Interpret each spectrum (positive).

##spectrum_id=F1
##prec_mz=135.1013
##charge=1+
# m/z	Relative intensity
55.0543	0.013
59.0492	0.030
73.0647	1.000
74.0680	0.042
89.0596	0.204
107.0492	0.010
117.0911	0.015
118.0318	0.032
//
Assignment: Composition C6H15O3+; not identified further. Likely class: Organooxygen compounds. Estimated probability 1.00. Retention 148 s.
Assigned peaks: 73.0647 C4H9O+ loss of C2H6O2; 89.0596 C4H9O2+ loss of C2H6O

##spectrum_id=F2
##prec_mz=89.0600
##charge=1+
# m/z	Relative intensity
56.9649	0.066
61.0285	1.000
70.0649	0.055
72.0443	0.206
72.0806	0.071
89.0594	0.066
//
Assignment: Composition C4H9O2+; not identified further. Possibly formed in the source. Estimated probability 0.98. Retention 149 s.
Assigned peaks: 61.0285 C2H5O2+ loss of C2H4; 89.0594 C4H9O2+ (precursor)

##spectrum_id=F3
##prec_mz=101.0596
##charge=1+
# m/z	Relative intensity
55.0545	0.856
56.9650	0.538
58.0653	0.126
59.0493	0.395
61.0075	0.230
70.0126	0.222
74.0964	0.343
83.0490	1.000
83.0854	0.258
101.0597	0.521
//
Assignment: Composition C5H9O2+; not identified further. Possibly formed in the source. Estimated probability 1.00. Retention 151 s.
Assigned peaks: 55.0545 C4H7+ loss of CH2O2; 59.0493 C3H7O+ loss of C2H2O; 83.0490 C5H7O+ loss of H2O; 101.0597 C5H9O2+ (precursor)

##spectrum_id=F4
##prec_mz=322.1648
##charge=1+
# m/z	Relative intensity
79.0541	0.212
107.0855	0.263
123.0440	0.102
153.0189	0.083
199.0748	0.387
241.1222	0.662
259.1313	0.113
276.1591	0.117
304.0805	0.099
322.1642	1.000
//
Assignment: Composition C17H24NO5+; not identified further. Estimated probability 0.92. Retention 156 s.
Assigned peaks: 79.0541 C6H7+; 107.0855 C8H11+; 123.0440 C7H7O2+; 153.0189 C7H5O4+; 241.1222 C16H17O2+ loss of CH7NO3; 259.1313 C16H19O3+ loss of CH5NO2; 276.1591 C16H22NO3+ loss of CH2O2; 322.1642 C17H24NO5+ (precursor)

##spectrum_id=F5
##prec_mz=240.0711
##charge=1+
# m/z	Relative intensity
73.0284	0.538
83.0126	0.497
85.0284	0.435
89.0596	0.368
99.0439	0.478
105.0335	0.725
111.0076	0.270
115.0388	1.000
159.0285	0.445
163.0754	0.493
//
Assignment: C7H14NO8+; most likely C7H10O8 as [M+NH4]+. No structure assigned. Estimated probability 0.97. Retention 157 s.
Assigned peaks: 73.0284 C3H5O2+; 83.0126 C4H3O2+; 85.0284 C4H5O2+; 89.0596 C4H9O2+; 99.0439 C5H7O2+; 111.0076 C5H3O3+; 115.0388 C5H7O3+; 159.0285 C6H7O5+ loss of CH7NO3

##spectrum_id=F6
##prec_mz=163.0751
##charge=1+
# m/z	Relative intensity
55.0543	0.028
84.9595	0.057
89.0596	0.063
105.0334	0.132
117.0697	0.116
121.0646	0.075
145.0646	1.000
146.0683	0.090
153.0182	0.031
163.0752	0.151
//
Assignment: Composition C10H11O2+; not identified further. Estimated probability 1.00. Retention 158 s.
Assigned peaks: 105.0334 C7H5O+ loss of C3H6O; 117.0697 C9H9+ loss of CH2O2; 121.0646 C8H9O+ loss of C2H2O; 145.0646 C10H9O+ loss of H2O; 163.0752 C10H11O2+ (precursor)

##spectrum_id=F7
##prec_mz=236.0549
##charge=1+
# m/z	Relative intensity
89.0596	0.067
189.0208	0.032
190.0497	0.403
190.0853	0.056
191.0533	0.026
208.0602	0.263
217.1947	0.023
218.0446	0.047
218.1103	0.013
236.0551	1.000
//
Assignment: C11H10NO5+; most likely C11H9NO5 as [M+H]+. No structure assigned. Estimated probability 0.99. Retention 159 s.
Assigned peaks: 190.0497 C10H8NO3+ loss of CH2O2; 208.0602 C10H10NO4+ loss of CO; 218.0446 C11H8NO4+ loss of H2O; 236.0551 C11H10NO5+ (precursor)

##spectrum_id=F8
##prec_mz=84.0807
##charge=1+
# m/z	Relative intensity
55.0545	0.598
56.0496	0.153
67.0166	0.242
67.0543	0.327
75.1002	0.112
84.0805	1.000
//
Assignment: Composition C5H10N+; not identified further. Estimated probability 1.00. Retention 159 s.
Assigned peaks: 55.0545 C4H7+ loss of CH3N; 56.0496 C3H6N+ loss of C2H4; 67.0543 C5H7+ loss of NH3; 84.0805 C5H10N+ (precursor)

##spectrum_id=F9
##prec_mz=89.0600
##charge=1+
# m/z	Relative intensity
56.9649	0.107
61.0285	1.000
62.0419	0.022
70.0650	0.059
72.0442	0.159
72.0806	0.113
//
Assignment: Composition C4H9O2+; not identified further. Possibly formed in the source. Estimated probability 0.98. Retention 160 s.
Assigned peaks: 61.0285 C2H5O2+ loss of C2H4

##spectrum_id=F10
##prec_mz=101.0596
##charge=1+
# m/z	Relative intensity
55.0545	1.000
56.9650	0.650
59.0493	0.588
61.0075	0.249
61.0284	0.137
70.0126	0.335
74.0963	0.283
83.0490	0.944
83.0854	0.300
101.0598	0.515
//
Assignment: Composition C5H9O2+; not identified further. Possibly formed in the source. Estimated probability 1.00. Retention 162 s.
Assigned peaks: 55.0545 C4H7+ loss of CH2O2; 59.0493 C3H7O+ loss of C2H2O; 61.0284 C2H5O2+ loss of C3H4; 83.0490 C5H7O+ loss of H2O; 101.0598 C5H9O2+ (precursor)

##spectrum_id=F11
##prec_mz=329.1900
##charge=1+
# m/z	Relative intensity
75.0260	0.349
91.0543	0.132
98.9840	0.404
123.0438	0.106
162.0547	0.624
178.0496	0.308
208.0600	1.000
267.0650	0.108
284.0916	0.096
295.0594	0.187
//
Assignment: Unknown. Retention 162 s.

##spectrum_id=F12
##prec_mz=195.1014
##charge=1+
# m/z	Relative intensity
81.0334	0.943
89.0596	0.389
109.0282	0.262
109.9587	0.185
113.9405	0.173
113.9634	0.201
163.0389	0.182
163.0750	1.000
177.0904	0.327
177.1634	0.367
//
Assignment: C11H15O3+; most likely C11H14O3 as [M+H]+. No structure assigned. Estimated probability 0.90. Retention 163 s.
Assigned peaks: 81.0334 C5H5O+; 109.0282 C6H5O2+ loss of C5H10O; 163.0750 C10H11O2+ loss of CH4O; 177.0904 C11H13O2+ loss of H2O

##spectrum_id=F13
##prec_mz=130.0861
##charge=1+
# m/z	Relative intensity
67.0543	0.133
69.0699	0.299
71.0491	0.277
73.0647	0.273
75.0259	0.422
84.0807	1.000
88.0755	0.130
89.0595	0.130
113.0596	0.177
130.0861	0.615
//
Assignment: C6H12NO2+; most likely C6H11NO2 as [M+H]+. No structure assigned. Estimated probability 0.96. Retention 163 s.
Assigned peaks: 67.0543 C5H7+ loss of CH5NO2; 69.0699 C5H9+ loss of CH3NO2; 71.0491 C4H7O+ loss of C2H5NO; 73.0647 C4H9O+ loss of C2H3NO; 84.0807 C5H10N+ loss of CH2O2; 88.0755 C4H10NO+ loss of C2H2O; 89.0595 C4H9O2+ loss of C2H3N; 113.0596 C6H9O2+ loss of NH3; 130.0861 C6H12NO2+ (precursor)

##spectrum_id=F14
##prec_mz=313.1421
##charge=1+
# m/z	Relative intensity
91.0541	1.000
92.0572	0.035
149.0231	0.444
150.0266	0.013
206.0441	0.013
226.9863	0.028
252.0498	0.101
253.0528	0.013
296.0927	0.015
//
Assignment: Benzyl butyl phthalate, CCCCOC(=O)c1ccccc1C(=O)OCc1ccccc1 or a close isomer (C19H20O4, [M+H]+). Likely class: Benzene and substituted derivatives. Estimated probability 0.93. Retention 165 s.
Chance of each structure for C19H20O4 [M+H]+: Benzyl butyl phthalate, CCCCOC(=O)c1ccccc1C(=O)OCc1ccccc1, p=93%; none of these, p=7%
Assigned peaks: 91.0541 C7H7+; 149.0231 C8H5O3+

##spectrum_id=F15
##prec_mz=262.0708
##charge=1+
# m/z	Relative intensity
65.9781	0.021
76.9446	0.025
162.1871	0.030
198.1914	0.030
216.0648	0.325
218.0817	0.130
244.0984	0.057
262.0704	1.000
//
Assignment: Composition C13H12NO5+; not identified further. Estimated probability 0.98. Retention 165 s.
Assigned peaks: 216.0648 C12H10NO3+ loss of CH2O2; 218.0817 C12H12NO3+ loss of CO2; 262.0704 C13H12NO5+ (precursor)

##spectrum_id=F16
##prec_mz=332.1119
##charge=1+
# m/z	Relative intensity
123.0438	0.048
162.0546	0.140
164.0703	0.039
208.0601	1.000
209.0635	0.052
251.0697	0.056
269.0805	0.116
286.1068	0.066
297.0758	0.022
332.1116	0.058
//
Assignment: C17H18NO6+; most likely C17H17NO6 as [M+H]+. No structure assigned. Likely class: Isoquinolines and derivatives. Estimated probability 0.99. Retention 169 s.
Chance of each structure for C17H17NO6 [M+H]+: O=C(O)C1(Cc2ccc(O)c(O)c2)NCCc2cc(O)c(O)cc21, p=16%; O=C(O)C1Cc2cc(O)c(O)cc2C(Cc2ccc(O)c(O)c2)N1 (in silico), p=16%; none of these, p=68%
Assigned peaks: 123.0438 C7H7O2+; 162.0546 C9H8NO2+; 208.0601 C10H10NO4+; 251.0697 C16H11O3+ loss of CH7NO3; 269.0805 C16H13O4+ loss of CH5NO2; 286.1068 C16H16NO4+ loss of CH2O2; 332.1116 C17H18NO6+ (precursor)

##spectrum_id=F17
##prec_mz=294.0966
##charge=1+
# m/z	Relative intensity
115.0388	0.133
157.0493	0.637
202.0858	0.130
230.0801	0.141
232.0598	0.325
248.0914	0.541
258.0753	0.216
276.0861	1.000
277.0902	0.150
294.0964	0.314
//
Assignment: C14H16NO6+; most likely C14H15NO6 as [M+H]+. No structure assigned. Estimated probability 0.84. Retention 169 s.
Assigned peaks: 115.0388 C5H7O3+; 157.0493 C7H9O4+; 202.0858 C12H12NO2+ loss of C2H4O4; 230.0801 C13H12NO3+ loss of CH2O2 + H2O; 232.0598 C12H10NO4+ loss of C2H6O2; 248.0914 C13H14NO4+ loss of CH2O2; 258.0753 C14H12NO4+ loss of 2 H2O; 276.0861 C14H14NO5+ loss of H2O; 294.0964 C14H16NO6+ (precursor)

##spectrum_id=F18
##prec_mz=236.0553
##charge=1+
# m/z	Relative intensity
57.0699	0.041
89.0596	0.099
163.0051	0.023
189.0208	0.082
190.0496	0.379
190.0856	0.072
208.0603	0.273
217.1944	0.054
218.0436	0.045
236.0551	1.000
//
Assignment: C11H10NO5+; most likely C11H9NO5 as [M+H]+. No structure assigned. Estimated probability 0.97. Retention 170 s.
Assigned peaks: 190.0496 C10H8NO3+ loss of CH2O2; 208.0603 C10H10NO4+ loss of CO; 218.0436 C11H8NO4+ loss of H2O; 236.0551 C11H10NO5+ (precursor)

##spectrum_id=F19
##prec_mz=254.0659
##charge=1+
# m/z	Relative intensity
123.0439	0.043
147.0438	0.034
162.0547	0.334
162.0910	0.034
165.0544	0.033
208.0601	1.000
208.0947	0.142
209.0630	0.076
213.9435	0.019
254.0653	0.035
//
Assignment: C11H12NO6+; most likely C11H11NO6 as [M+H]+. No structure assigned. Likely class: Carboxylic acids and derivatives. Estimated probability 0.98. Retention 170 s.
Chance of each structure for C11H11NO6 [M+H]+: 3-(4-hydroxyphenyl)-2-(oxaloamino)propanoic acid, O=C(O)C(=O)NC(Cc1ccc(O)cc1)C(=O)O (in silico), p=16%; none of these, p=84%
Assigned peaks: 123.0439 C7H7O2+; 162.0547 C9H8NO2+ loss of C2H4O4; 208.0601 C10H10NO4+ loss of CH2O2; 254.0653 C11H12NO6+ (precursor)

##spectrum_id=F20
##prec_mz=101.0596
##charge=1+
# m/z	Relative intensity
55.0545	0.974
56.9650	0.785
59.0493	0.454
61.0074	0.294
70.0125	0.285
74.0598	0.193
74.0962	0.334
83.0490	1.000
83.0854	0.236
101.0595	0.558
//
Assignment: Composition C5H9O2+; not identified further. Possibly formed in the source. Estimated probability 1.00. Retention 172 s.
Assigned peaks: 55.0545 C4H7+ loss of CH2O2; 59.0493 C3H7O+ loss of C2H2O; 83.0490 C5H7O+ loss of H2O; 101.0595 C5H9O2+ (precursor)

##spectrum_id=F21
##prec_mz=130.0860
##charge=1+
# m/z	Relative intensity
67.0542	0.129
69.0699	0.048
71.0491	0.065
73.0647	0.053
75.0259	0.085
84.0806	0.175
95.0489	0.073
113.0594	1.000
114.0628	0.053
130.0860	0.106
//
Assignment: C6H12NO2+; most likely C6H11NO2 as [M+H]+. No structure assigned. Estimated probability 0.78. Retention 178 s.
Assigned peaks: 67.0542 C5H7+ loss of CH5NO2; 69.0699 C5H9+ loss of CH3NO2; 71.0491 C4H7O+ loss of C2H5NO; 73.0647 C4H9O+ loss of C2H3NO; 84.0806 C5H10N+ loss of CH2O2; 95.0489 C6H7O+ loss of H2O + NH3; 113.0594 C6H9O2+ loss of NH3; 130.0860 C6H12NO2+ (precursor)

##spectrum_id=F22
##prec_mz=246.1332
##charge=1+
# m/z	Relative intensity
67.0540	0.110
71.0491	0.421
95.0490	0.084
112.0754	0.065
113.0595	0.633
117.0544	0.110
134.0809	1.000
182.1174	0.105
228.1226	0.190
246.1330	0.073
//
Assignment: C11H20NO5+; most likely C11H19NO5 as [M+H]+. No structure assigned. Estimated probability 0.97. Retention 178 s.
Chance of each structure for C11H19NO5 [M+H]+: CC(=CC(=O)NCCCC(O)C(=O)O)CCO (in silico), p=16%; none of these, p=84%
Assigned peaks: 67.0540 C5H7+; 71.0491 C4H7O+; 95.0490 C6H7O+; 112.0754 C6H10NO+; 113.0595 C6H9O2+; 117.0544 C5H9O3+; 134.0809 C5H12NO3+; 182.1174 C10H16NO2+ loss of CH2O2 + H2O; 228.1226 C11H18NO4+ loss of H2O; 246.1330 C11H20NO5+ (precursor)

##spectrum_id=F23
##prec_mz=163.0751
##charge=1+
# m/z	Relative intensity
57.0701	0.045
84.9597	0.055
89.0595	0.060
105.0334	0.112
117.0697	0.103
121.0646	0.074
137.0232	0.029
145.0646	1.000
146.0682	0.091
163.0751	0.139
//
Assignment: C10H11O2+; most likely C10H10O2 as [M+H]+. No structure assigned. Estimated probability 0.92. Retention 179 s.
Chance of each structure for C10H10O2 [M+H]+: Benzoylacetone, CC(=O)CC(=O)c1ccccc1, p=35%; 3-methoxy-2,3-dihydroinden-1-one, COC1CC(=O)c2ccccc21, p=4%; none of these, p=61%
Assigned peaks: 105.0334 C7H5O+ loss of C3H6O; 117.0697 C9H9+ loss of CH2O2; 121.0646 C8H9O+ loss of C2H2O; 145.0646 C10H9O+ loss of H2O; 163.0751 C10H11O2+ (precursor)

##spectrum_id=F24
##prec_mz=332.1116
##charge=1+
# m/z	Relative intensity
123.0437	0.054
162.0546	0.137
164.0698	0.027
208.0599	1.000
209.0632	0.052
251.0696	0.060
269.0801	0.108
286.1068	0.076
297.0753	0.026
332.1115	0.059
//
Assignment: C17H18NO6+; most likely C17H17NO6 as [M+H]+. No structure assigned. Likely class: Isoquinolines and derivatives. Estimated probability 0.99. Retention 179 s.
Chance of each structure for C17H17NO6 [M+H]+: O=C(O)C1(Cc2ccc(O)c(O)c2)NCCc2cc(O)c(O)cc21, p=16%; O=C(O)C1Cc2cc(O)c(O)cc2C(Cc2ccc(O)c(O)c2)N1 (in silico), p=16%; none of these, p=68%
Assigned peaks: 123.0437 C7H7O2+; 162.0546 C9H8NO2+; 208.0599 C10H10NO4+; 251.0696 C16H11O3+ loss of CH7NO3; 269.0801 C16H13O4+ loss of CH5NO2; 286.1068 C16H16NO4+ loss of CH2O2; 332.1115 C17H18NO6+ (precursor)

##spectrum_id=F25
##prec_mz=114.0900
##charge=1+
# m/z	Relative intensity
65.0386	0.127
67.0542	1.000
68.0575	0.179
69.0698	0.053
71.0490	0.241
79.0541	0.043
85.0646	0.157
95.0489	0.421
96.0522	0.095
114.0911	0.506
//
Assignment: Composition C6H12NO+; not identified further. Estimated probability 0.92. Retention 180 s.
Assigned peaks: 65.0386 C5H5+ loss of CH7NO; 67.0542 C5H7+ loss of CH5NO; 69.0698 C5H9+ loss of CH3NO; 71.0490 C4H7O+ loss of C2H5N; 79.0541 C6H7+ loss of H2O + NH3; 85.0646 C5H9O+ loss of CH3N; 114.0911 C6H12NO+ (precursor)

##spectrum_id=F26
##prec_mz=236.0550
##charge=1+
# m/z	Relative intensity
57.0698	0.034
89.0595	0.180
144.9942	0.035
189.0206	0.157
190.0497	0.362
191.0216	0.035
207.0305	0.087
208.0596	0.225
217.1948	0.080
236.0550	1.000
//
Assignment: C11H10NO5+; most likely C11H9NO5 as [M+H]+. No structure assigned. Estimated probability 0.95. Retention 180 s.
Assigned peaks: 190.0497 C10H8NO3+ loss of CH2O2; 208.0596 C10H10NO4+ loss of CO; 236.0550 C11H10NO5+ (precursor)

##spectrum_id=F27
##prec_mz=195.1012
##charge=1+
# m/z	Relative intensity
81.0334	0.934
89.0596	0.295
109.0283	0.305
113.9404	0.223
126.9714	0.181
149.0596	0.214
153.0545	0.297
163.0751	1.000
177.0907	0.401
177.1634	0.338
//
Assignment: Composition C11H15O3+; not identified further. Estimated probability 1.00. Retention 184 s.
Assigned peaks: 81.0334 C5H5O+; 109.0283 C6H5O2+ loss of C5H10O; 149.0596 C9H9O2+ loss of C2H6O; 153.0545 C8H9O3+ loss of C3H6; 163.0751 C10H11O2+ loss of CH4O; 177.0907 C11H13O2+ loss of H2O

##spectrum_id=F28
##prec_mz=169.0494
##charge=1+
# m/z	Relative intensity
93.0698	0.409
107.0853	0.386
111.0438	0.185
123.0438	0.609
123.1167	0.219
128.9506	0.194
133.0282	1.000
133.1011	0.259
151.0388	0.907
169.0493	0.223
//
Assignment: C8H9O4+; most likely C8H8O4 as [M+H]+. No structure assigned. Estimated probability 0.95. Retention 185 s.
Assigned peaks: 111.0438 C6H7O2+ loss of C2H2O2; 123.0438 C7H7O2+ loss of CH2O2; 133.0282 C8H5O2+ loss of 2 H2O; 151.0388 C8H7O3+ loss of H2O; 169.0493 C8H9O4+ (precursor)

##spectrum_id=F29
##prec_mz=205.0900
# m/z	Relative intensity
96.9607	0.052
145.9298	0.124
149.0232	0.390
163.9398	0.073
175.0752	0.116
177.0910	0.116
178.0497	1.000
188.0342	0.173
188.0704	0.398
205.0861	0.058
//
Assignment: No annotation. Retention 187 s.

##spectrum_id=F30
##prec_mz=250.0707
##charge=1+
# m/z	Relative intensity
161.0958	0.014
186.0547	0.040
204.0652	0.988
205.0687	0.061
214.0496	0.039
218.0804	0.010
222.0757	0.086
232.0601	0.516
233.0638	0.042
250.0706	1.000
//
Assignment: C12H12NO5+; most likely C12H11NO5 as [M+H]+. No structure assigned. Estimated probability 0.85. Retention 188 s.
Assigned peaks: 186.0547 C11H8NO2+ loss of CH2O2 + H2O; 204.0652 C11H10NO3+ loss of CH2O2; 222.0757 C11H12NO4+ loss of CO; 232.0601 C12H10NO4+ loss of H2O; 250.0706 C12H12NO5+ (precursor)

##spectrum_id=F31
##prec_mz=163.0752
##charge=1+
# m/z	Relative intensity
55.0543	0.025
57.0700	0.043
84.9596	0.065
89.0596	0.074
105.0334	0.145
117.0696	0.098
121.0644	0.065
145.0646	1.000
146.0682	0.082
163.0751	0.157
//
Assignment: Composition C10H11O2+; not identified further. Estimated probability 1.00. Retention 189 s.
Assigned peaks: 105.0334 C7H5O+ loss of C3H6O; 117.0696 C9H9+ loss of CH2O2; 121.0644 C8H9O+ loss of C2H2O; 145.0646 C10H9O+ loss of H2O; 163.0751 C10H11O2+ (precursor)

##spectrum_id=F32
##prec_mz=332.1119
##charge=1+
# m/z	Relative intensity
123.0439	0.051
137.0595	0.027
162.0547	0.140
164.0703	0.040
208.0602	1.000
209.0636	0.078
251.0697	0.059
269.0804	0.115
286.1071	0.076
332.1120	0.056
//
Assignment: C17H18NO6+; most likely C17H17NO6 as [M+H]+. No structure assigned. Likely class: Isoquinolines and derivatives. Estimated probability 0.99. Retention 190 s.
Chance of each structure for C17H17NO6 [M+H]+: O=C(O)C1(Cc2ccc(O)c(O)c2)NCCc2cc(O)c(O)cc21, p=16%; O=C(O)C1Cc2cc(O)c(O)cc2C(Cc2ccc(O)c(O)c2)N1 (in silico), p=16%; none of these, p=68%
Assigned peaks: 123.0439 C7H7O2+; 162.0547 C9H8NO2+; 208.0602 C10H10NO4+; 251.0697 C16H11O3+ loss of CH7NO3; 269.0804 C16H13O4+ loss of CH5NO2; 286.1071 C16H16NO4+ loss of CH2O2; 332.1120 C17H18NO6+ (precursor)

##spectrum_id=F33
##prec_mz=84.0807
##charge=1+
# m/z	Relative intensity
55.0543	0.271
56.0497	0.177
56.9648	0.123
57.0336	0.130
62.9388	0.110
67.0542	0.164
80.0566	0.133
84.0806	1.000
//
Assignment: Composition C5H10N+; not identified further. Estimated probability 1.00. Retention 191 s.
Assigned peaks: 55.0543 C4H7+ loss of CH3N; 56.0497 C3H6N+ loss of C2H4; 67.0542 C5H7+ loss of NH3; 84.0806 C5H10N+ (precursor)

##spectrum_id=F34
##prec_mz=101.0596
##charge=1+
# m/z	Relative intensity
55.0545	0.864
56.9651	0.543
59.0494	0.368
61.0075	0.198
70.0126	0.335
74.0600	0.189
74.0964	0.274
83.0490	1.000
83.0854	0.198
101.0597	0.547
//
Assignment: Composition C5H9O2+; not identified further. Possibly formed in the source. Estimated probability 1.00. Retention 193 s.
Assigned peaks: 55.0545 C4H7+ loss of CH2O2; 59.0494 C3H7O+ loss of C2H2O; 83.0490 C5H7O+ loss of H2O; 101.0597 C5H9O2+ (precursor)

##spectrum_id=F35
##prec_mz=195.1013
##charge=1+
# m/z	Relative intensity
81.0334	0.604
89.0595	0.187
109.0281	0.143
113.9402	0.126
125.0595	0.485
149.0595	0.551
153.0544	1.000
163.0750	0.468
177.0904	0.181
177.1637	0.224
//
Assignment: C11H15O3+; most likely C11H14O3 as [M+H]+. No structure assigned. Estimated probability 0.93. Retention 194 s.
Assigned peaks: 81.0334 C5H5O+; 109.0281 C6H5O2+ loss of C5H10O; 125.0595 C7H9O2+ loss of C4H6O; 149.0595 C9H9O2+ loss of C2H6O; 153.0544 C8H9O3+ loss of C3H6; 163.0750 C10H11O2+ loss of CH4O; 177.0904 C11H13O2+ loss of H2O

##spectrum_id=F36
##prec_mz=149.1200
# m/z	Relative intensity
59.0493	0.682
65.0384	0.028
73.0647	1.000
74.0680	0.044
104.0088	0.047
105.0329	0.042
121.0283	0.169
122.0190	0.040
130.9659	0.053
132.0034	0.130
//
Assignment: No confident match or formula. Retention 195 s.

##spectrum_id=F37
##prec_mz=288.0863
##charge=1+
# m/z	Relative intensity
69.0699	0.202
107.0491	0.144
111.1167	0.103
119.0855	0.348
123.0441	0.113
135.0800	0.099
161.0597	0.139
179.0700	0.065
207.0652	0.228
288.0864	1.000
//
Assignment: Best ion formula, uncertain: C15H14NO5+. Estimated probability 0.59. Retention 198 s.
Assigned peaks: 69.0699 C5H9+; 107.0491 C7H7O+; 119.0855 C9H11+; 123.0441 C7H7O2+; 135.0800 C9H11O+; 161.0597 C10H9O2+; 179.0700 C10H11O3+; 207.0652 C11H11O4+ loss of C4H3NO; 288.0864 C15H14NO5+ (precursor)

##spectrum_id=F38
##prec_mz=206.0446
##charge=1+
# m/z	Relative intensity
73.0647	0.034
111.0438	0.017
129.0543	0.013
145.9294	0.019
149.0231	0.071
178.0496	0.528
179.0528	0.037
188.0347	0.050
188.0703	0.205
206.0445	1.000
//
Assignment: C10H8NO4+; most likely C10H7NO4 as [M+H]+. No structure assigned. Estimated probability 0.99. Retention 199 s.
Assigned peaks: 149.0231 C8H5O3+ loss of C2H3NO; 178.0496 C9H8NO3+ loss of CO; 188.0347 C10H6NO3+ loss of H2O; 206.0445 C10H8NO4+ (precursor)

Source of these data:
Listed for the study as a whole: Bacteria, Fungi
MS platform: Q Exactive Plus
Study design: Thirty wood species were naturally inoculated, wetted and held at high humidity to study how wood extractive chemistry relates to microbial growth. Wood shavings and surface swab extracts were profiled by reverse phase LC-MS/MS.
Method: reverse phase LC-MS/MS, Q Exactive Plus
Material: wood shavings extract
Extract: 50% methanol soak
Title: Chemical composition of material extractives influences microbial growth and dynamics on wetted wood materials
Tags: metabolomics, built environment, wood
